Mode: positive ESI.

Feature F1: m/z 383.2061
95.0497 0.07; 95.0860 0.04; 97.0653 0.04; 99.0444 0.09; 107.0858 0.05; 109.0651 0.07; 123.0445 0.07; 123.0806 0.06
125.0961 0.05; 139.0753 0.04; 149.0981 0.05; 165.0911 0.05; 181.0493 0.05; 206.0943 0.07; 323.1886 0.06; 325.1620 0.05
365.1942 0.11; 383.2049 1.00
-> Ion C20H31O7+; neutral C20H30O7, RDBE 6; structure open. Retention time: 145 s.
Peak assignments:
- 95.0497: C6H7O+
- 95.0860: C7H11+
- 97.0653: C6H9O+
- 99.0444: C5H7O2+
- 107.0858: C8H11+
- 109.0651: C7H9O+
- 123.0445: C7H7O2+
- 125.0961: C8H13O+
- 139.0753: C8H11O2+
- 165.0911: C10H13O2+
- 181.0493: C9H9O4+
- 206.0943: C12H14O3+•
- 365.1942: C20H29O6+
- 383.2049: precursor

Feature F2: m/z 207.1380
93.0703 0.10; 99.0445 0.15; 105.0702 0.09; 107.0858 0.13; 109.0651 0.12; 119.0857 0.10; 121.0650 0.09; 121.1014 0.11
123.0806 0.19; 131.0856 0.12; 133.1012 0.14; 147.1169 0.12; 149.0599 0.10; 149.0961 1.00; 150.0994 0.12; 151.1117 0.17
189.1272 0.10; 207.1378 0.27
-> The ion is C13H19O2+. May be an in-source fragment. Retention time: 147 s.
Peak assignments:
- 93.0703: C7H9+
- 99.0445: C5H7O2+
- 105.0702: C8H9+
- 107.0858: C8H11+
- 109.0651: C7H9O+
- 119.0857: C9H11+
- 121.0650: C8H9O+
- 121.1014: C9H13+
- 131.0856: C10H11+
- 133.1012: C10H13+
- 147.1169: C11H15+
- 149.0599: C9H9O2+
- 149.0961: C10H13O+
- 151.1117: C10H15O+
- 189.1272: C13H17O+
- 207.1378: precursor

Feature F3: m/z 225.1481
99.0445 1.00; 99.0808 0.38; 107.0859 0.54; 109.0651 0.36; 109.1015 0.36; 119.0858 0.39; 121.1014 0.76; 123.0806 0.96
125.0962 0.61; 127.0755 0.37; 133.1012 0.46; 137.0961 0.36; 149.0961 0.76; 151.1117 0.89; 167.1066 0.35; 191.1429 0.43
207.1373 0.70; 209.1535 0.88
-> C13H21O3+; most likely C13H20O3 as [M+H]+. No structure assigned. Retention time: 148 s.
Peak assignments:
- 99.0445: C5H7O2+
- 99.0808: C6H11O+
- 107.0859: C8H11+
- 109.0651: C7H9O+
- 109.1015: C8H13+
- 119.0858: C9H11+
- 121.1014: C9H13+
- 125.0962: C8H13O+
- 127.0755: C7H11O2+
- 133.1012: C10H13+
- 137.0961: C9H13O+
- 149.0961: C10H13O+
- 151.1117: C10H15O+
- 167.1066: C10H15O2+
- 207.1373: C13H19O2+

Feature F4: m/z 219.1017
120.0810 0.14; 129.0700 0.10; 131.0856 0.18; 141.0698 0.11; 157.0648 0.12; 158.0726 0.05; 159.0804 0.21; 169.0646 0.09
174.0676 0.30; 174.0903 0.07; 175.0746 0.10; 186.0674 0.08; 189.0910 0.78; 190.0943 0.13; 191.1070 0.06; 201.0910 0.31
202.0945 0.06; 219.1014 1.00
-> Level 4: C13H15O3+. Retention time: 149 s.
Peak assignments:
- 129.0700: C10H9+
- 131.0856: C10H11+
- 141.0698: C11H9+
- 157.0648: C11H9O+
- 159.0804: C11H11O+
- 169.0646: C12H9O+
- 174.0676: C11H10O2+•
- 175.0746: C11H11O2+
- 186.0674: C12H10O2+•
- 189.0910: C12H13O2+
- 191.1070: C12H15O2+
- 201.0910: C13H13O2+
- 219.1014: precursor

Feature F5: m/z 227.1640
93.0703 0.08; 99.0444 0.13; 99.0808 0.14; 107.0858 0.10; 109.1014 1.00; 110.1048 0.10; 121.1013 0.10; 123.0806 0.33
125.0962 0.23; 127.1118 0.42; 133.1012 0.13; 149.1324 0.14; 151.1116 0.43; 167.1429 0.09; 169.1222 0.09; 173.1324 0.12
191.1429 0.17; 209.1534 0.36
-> The ion is C13H23O3+. Retention time: 154 s.
Peak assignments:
- 93.0703: C7H9+
- 99.0444: C5H7O2+
- 99.0808: C6H11O+
- 107.0858: C8H11+
- 109.1014: C8H13+
- 121.1013: C9H13+
- 125.0962: C8H13O+
- 127.1118: C8H15O+
- 133.1012: C10H13+
- 149.1324: C11H17+
- 151.1116: C10H15O+
- 167.1429: C11H19O+
- 169.1222: C10H17O2+
- 173.1324: C13H17+
- 191.1429: C13H19O+
- 209.1534: C13H21O2+

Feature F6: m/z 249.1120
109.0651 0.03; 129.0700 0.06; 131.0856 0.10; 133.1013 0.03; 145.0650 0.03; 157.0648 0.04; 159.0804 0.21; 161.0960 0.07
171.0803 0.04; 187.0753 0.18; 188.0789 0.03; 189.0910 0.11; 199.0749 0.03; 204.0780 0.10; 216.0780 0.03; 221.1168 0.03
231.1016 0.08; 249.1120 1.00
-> The ion is C14H17O4+. Retention time: 154 s.
Peak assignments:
- 109.0651: C7H9O+
- 129.0700: C10H9+
- 131.0856: C10H11+
- 133.1013: C10H13+
- 145.0650: C10H9O+
- 157.0648: C11H9O+
- 159.0804: C11H11O+
- 161.0960: C11H13O+
- 171.0803: C12H11O+
- 187.0753: C12H11O2+
- 189.0910: C12H13O2+
- 199.0749: C13H11O2+
- 204.0780: C12H12O3+•
- 216.0780: C13H12O3+•
- 221.1168: C13H17O3+
- 231.1016: C14H15O3+
- 249.1120: precursor

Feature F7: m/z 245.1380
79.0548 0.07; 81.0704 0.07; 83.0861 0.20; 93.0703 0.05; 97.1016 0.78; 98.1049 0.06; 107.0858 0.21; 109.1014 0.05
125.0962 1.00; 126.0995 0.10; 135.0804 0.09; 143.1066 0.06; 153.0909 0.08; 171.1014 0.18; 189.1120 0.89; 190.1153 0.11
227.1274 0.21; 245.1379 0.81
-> The ion is C12H21O5+. Retention time: 154 s.
Peak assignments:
- 79.0548: C6H7+
- 81.0704: C6H9+
- 83.0861: C6H11+
- 93.0703: C7H9+
- 97.1016: C7H13+
- 107.0858: C8H11+
- 109.1014: C8H13+
- 125.0962: C8H13O+
- 135.0804: C9H11O+
- 143.1066: C8H15O2+
- 153.0909: C9H13O2+
- 171.1014: C9H15O3+
- 189.1120: C9H17O4+
- 227.1274: C12H19O4+
- 245.1379: precursor

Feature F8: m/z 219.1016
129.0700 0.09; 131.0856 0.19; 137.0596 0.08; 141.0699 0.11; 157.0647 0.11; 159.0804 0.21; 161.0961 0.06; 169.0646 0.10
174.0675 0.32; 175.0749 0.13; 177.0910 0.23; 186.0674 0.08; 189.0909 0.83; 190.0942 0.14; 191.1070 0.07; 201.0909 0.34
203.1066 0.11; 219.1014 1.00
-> The ion is C13H15O3+. Retention time: 156 s.
Peak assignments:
- 129.0700: C10H9+
- 131.0856: C10H11+
- 137.0596: C8H9O2+
- 141.0699: C11H9+
- 157.0647: C11H9O+
- 159.0804: C11H11O+
- 161.0961: C11H13O+
- 169.0646: C12H9O+
- 174.0675: C11H10O2+•
- 175.0749: C11H11O2+
- 177.0910: C11H13O2+
- 186.0674: C12H10O2+•
- 189.0909: C12H13O2+
- 191.1070: C12H15O2+
- 201.0909: C13H13O2+
- 219.1014: precursor

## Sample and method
Species: Homo sapiens
Instrument: Q Exactive
Material: skin swab
Dataset: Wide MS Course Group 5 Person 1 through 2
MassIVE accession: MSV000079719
